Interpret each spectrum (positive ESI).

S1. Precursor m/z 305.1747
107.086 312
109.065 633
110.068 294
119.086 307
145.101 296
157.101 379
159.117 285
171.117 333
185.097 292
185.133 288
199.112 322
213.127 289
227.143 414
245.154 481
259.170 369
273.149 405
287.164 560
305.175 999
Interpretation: Peaks explained: 287.164 C18H23O3+, 245.154 C16H21O2+, 227.143 C16H19O+, 109.065 C7H9O+. The ion is C18H25O4+. (p = 1.00). Eluted at 541 s.

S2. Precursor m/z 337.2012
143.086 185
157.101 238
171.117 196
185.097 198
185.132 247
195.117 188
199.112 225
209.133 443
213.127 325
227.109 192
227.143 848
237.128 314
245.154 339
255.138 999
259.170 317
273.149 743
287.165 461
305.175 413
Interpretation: Peaks explained: 273.149 C17H21O3+, 255.138 C17H19O2+, 227.143 C16H19O+. The ion is C19H29O5+. (p = 1.00). Eluted at 537 s.

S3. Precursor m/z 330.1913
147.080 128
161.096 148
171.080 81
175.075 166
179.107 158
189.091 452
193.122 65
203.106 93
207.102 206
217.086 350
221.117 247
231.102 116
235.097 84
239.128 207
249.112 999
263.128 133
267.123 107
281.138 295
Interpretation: Main product ions: 281.138 C15H21O5+, 249.112 C14H17O4+, 239.128 C13H19O4+, 221.117 C13H17O3+, 217.086 C13H13O3+, 175.075 C11H11O2+. Ion C16H28NO6+, likely [M+NH4]+ of C16H24O6; structure open. (p = 1.00). Eluted at 545 s.

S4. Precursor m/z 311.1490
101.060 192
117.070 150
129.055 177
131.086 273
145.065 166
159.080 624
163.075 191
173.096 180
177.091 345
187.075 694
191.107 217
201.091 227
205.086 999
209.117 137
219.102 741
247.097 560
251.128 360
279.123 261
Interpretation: Assigned ions: 251.128 C14H19O4+, 247.097 C14H15O4+, 219.102 C13H15O3+, 205.086 C12H13O3+, 177.091 C11H13O2+, 159.080 C11H11O+. Ion C16H23O6+, likely [M+H]+ of C16H22O6; structure open. (p = 0.95). Eluted at 537 s.
Structure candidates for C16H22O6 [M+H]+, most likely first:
- COC(=O)CCc1oc(CCCC(C)=O)c(C)c1C(=O)OC (8%)
- trimethyl 6,7-dimethylidenecyclooctane-1,1,4-tricarboxylate, C=C1CC(C(=O)OC)CCC(C(=O)OC)(C(=O)OC)CC1=C (3%)
- none of these (89%)

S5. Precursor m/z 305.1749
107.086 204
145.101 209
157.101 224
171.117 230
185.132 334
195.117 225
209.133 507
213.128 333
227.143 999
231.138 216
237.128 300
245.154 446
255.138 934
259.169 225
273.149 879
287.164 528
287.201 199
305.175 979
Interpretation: Peaks explained: 287.164 C18H23O3+, 273.149 C17H21O3+, 255.138 C17H19O2+, 245.154 C16H21O2+, 227.143 C16H19O+, 209.133 C16H17+. The ion is C18H25O4+. (p = 1.00). Eluted at 535 s.

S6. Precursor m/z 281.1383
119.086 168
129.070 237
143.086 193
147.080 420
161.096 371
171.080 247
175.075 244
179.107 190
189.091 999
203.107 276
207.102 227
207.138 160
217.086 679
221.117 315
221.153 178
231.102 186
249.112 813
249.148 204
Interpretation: Assigned ions: 249.112 C14H17O4+, 217.086 C13H13O3+, 189.091 C12H13O2+. The ion is C15H21O5+. (p = 1.00) Co-elutes with S3, which gives this ion as a fragment: possibly formed in the source. Eluted at 549 s.

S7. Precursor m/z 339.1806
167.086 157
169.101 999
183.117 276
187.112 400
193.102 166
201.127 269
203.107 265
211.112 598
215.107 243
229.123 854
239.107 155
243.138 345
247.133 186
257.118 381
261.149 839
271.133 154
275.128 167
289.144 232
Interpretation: Peaks explained: 261.149 C16H21O3+, 229.123 C15H17O2+, 169.101 C13H13+. The ion is C18H27O6+. (p = 1.00). Eluted at 529 s.

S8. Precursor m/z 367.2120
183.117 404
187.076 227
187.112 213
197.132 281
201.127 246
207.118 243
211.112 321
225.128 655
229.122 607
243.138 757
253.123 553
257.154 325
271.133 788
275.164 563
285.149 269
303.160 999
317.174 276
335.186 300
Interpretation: Assigned ions: 303.160 C18H23O4+, 275.164 C17H23O3+, 271.133 C17H19O3+, 257.154 C17H21O2+, 253.123 C17H17O2+, 183.117 C14H15+. Ion C20H31O6+, likely [M+H]+ of C20H30O6; structure open. (p = 0.94). Eluted at 542 s.

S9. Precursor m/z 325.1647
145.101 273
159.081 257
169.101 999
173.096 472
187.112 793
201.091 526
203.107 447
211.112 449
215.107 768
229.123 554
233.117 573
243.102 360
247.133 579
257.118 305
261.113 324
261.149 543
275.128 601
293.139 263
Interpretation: Assigned ions: 275.128 C16H19O4+, 247.133 C15H19O3+, 233.117 C14H17O3+, 215.107 C14H15O2+, 187.112 C13H15O+, 169.101 C13H13+. The ion is C17H25O6+. (p = 1.00). Eluted at 527 s.

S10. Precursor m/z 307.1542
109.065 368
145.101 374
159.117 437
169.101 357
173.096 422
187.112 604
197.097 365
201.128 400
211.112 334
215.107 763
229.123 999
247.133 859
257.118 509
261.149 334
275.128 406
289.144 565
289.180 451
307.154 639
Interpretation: Peaks explained: 247.133 C15H19O3+, 229.123 C15H17O2+, 215.107 C14H15O2+, 187.112 C13H15O+. The ion is C17H23O5+. (p = 1.00). Eluted at 540 s.

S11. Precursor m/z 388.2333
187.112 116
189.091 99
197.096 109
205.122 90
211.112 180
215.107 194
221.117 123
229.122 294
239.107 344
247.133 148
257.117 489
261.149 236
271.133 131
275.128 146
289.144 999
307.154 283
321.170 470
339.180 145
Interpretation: Fragments: 321.170 C18H25O5+, 307.154 C17H23O5+, 289.144 C17H21O4+, 257.117 C16H17O3+. Ion C19H34NO7+, likely [M+NH4]+ of C19H30O7; structure open. (p = 0.98). Eluted at 543 s.

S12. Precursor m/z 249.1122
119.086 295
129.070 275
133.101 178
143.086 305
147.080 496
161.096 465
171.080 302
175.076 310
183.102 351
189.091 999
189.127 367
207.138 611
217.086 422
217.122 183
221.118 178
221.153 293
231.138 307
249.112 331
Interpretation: Main product ions: 217.086 C13H13O3+, 189.091 C12H13O2+, 183.102 C10H15O3+, 175.076 C11H11O2+, 161.096 C11H13O+, 147.080 C10H11O+. The ion is C14H17O4+. (p = 1.00) Co-elutes with S6, which gives this ion as a fragment: possibly formed in the source. Eluted at 546 s.

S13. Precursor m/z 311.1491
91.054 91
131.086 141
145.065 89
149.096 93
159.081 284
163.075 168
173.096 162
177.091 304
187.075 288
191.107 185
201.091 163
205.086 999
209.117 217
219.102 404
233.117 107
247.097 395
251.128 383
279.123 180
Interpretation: Fragment formulas: 219.102 C13H15O3+, 205.086 C12H13O3+. Ion C16H23O6+, likely [M+H]+ of C16H22O6; structure open. (p = 0.97). Eluted at 544 s.
Structure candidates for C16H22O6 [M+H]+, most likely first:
- COC(=O)CCc1oc(CCCC(C)=O)c(C)c1C(=O)OC (8%)
- trimethyl 6,7-dimethylidenecyclooctane-1,1,4-tricarboxylate, C=C1CC(C(=O)OC)CCC(C(=O)OC)(C(=O)OC)CC1=C (3%)
- none of these (89%)

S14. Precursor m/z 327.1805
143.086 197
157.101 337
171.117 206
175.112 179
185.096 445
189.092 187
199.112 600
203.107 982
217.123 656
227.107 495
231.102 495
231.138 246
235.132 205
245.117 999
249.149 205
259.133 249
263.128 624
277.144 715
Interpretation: Assigned ions: 277.144 C16H21O4+, 263.128 C15H19O4+, 245.117 C15H17O3+, 217.123 C14H17O2+. Ion C17H27O6+, likely [M+H]+ of C17H26O6; structure open. (p = 0.96). Eluted at 525 s.

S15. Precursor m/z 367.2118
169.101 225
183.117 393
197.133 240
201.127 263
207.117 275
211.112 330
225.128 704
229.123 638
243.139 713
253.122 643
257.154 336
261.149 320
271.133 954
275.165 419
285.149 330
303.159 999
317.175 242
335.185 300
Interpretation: Fragment formulas: 303.159 C18H23O4+, 271.133 C17H19O3+. Ion C20H31O6+, likely [M+H]+ of C20H30O6; structure open. (p = 0.94). Eluted at 536 s.

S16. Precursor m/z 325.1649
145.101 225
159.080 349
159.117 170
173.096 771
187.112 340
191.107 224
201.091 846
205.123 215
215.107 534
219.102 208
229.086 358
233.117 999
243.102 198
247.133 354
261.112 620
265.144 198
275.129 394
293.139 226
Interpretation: Main product ions: 233.117 C14H17O3+, 173.096 C12H13O+. The ion is C17H25O6+. (p = 1.00). Eluted at 533 s.

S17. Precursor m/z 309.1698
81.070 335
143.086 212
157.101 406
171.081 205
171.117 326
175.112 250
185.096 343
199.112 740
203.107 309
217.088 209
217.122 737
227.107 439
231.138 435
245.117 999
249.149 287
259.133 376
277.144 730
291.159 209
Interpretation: Fragment formulas: 277.144 C16H21O4+, 245.117 C15H17O3+, 217.122 C14H17O2+, 199.112 C14H15O+. The ion is C17H25O5+. (p = 1.00). Eluted at 525 s.

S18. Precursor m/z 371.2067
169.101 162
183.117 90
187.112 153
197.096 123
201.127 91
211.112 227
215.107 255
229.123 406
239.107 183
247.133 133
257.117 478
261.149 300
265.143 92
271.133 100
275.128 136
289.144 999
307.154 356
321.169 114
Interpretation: Assigned ions: 289.144 C17H21O4+, 257.117 C16H17O3+. Ion C19H31O7+, likely [M+H]+ of C19H30O7; structure open. (p = 0.94). Eluted at 542 s.

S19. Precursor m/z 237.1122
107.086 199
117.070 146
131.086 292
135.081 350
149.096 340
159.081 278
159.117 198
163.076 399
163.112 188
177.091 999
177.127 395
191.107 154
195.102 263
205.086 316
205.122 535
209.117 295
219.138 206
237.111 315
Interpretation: Assigned ions: 209.117 C12H17O3+, 205.086 C12H13O3+, 177.091 C11H13O2+, 163.076 C10H11O2+, 149.096 C10H13O+, 135.081 C9H11O+. The ion is C13H17O4+. (p = 1.00). Eluted at 539 s.

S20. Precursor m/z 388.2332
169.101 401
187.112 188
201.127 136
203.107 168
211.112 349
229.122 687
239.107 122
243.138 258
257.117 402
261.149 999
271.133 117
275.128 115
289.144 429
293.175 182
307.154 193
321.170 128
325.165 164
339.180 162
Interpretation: Fragments: 289.144 C17H21O4+, 261.149 C16H21O3+, 257.117 C16H17O3+, 243.138 C16H19O2+, 211.112 C15H15O+, 169.101 C13H13+. Ion C19H34NO7+, likely [M+NH4]+ of C19H30O7; structure open. (p = 0.98). Eluted at 528 s.

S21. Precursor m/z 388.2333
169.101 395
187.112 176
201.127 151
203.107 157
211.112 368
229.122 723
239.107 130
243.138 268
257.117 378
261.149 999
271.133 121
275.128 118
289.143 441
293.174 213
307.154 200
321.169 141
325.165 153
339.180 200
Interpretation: Fragments: 289.143 C17H21O4+, 261.149 C16H21O3+, 257.117 C16H17O3+, 243.138 C16H19O2+, 211.112 C15H15O+, 169.101 C13H13+. Ion C19H34NO7+, likely [M+NH4]+ of C19H30O7; structure open. (p = 0.98). Eluted at 523 s.

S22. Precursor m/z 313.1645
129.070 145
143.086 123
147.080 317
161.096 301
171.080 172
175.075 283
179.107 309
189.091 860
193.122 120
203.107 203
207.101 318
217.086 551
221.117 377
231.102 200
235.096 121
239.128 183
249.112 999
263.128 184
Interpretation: Peaks explained: 249.112 C14H17O4+, 221.117 C13H17O3+, 217.086 C13H13O3+, 207.101 C12H15O3+. Ion C16H25O6+, likely [M+H]+ of C16H24O6; structure open. (p = 0.94). Eluted at 549 s.

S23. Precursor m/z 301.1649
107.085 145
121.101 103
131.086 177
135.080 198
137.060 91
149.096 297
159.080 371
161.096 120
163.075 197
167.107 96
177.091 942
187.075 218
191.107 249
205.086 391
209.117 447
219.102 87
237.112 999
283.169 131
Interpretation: Fragment formulas: 237.112 C13H17O4+, 209.117 C12H17O3+. Ion C15H25O6+, likely [M+H]+ of C15H24O6; structure open. (p = 0.96). Eluted at 546 s.

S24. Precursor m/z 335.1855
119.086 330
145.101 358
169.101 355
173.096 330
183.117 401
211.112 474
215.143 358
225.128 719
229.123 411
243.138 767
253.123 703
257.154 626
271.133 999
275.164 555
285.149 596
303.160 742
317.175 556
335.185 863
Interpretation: Main product ions: 303.160 C18H23O4+, 271.133 C17H19O3+, 257.154 C17H21O2+, 253.123 C17H17O2+, 243.138 C16H19O2+, 225.128 C16H17O+. The ion is C19H27O5+. (p = 1.00). Eluted at 531 s.

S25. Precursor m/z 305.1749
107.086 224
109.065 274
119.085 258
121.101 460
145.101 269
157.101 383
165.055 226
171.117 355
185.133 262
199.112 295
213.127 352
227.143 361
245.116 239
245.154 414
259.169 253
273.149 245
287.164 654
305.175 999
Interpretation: Fragment formulas: 287.164 C18H23O3+, 121.101 C9H13+. The ion is C18H25O4+. (p = 1.00). Eluted at 547 s.

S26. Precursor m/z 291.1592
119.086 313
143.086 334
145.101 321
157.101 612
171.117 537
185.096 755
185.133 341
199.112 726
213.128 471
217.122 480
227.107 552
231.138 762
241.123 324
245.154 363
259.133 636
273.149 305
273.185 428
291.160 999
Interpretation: Main product ions: 259.133 C16H19O3+, 231.138 C15H19O2+, 227.107 C15H15O2+, 199.112 C14H15O+, 185.096 C13H13O+, 157.101 C12H13+. The ion is C17H23O4+. (p = 1.00). Eluted at 526 s.

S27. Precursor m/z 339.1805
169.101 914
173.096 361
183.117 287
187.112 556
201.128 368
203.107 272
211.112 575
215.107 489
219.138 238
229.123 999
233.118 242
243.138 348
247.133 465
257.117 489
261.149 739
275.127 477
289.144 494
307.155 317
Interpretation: Fragments: 229.123 C15H17O2+, 169.101 C13H13+. The ion is C18H27O6+. (p = 1.00) May be an in-source fragment of S21. Eluted at 523 s.

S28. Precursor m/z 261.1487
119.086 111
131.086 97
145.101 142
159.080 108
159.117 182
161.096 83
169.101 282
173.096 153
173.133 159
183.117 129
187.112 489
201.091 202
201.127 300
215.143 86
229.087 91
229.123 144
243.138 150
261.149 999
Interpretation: Assigned ions: 201.127 C14H17O+, 201.091 C13H13O2+, 187.112 C13H15O+, 169.101 C13H13+. The ion is C16H21O3+. (p = 1.00). Eluted at 532 s.

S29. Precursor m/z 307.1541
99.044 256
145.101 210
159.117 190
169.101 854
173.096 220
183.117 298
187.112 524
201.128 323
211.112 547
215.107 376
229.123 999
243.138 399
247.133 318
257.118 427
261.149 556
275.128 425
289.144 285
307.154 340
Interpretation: Fragment formulas: 261.149 C16H21O3+, 229.123 C15H17O2+, 211.112 C15H15O+, 169.101 C13H13+. The ion is C17H23O5+. (p = 1.00). Eluted at 527 s.

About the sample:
Source given for the study: environmental samples
Acquired on: Q Exactive
Study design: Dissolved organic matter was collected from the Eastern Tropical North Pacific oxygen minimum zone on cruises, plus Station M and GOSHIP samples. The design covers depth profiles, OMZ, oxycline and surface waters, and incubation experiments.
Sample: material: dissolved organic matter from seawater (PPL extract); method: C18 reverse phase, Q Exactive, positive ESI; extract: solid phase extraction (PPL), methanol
Project: Lab ETNP 2017 and 2018
Keywords: DOM, marine metabolomes
MassIVE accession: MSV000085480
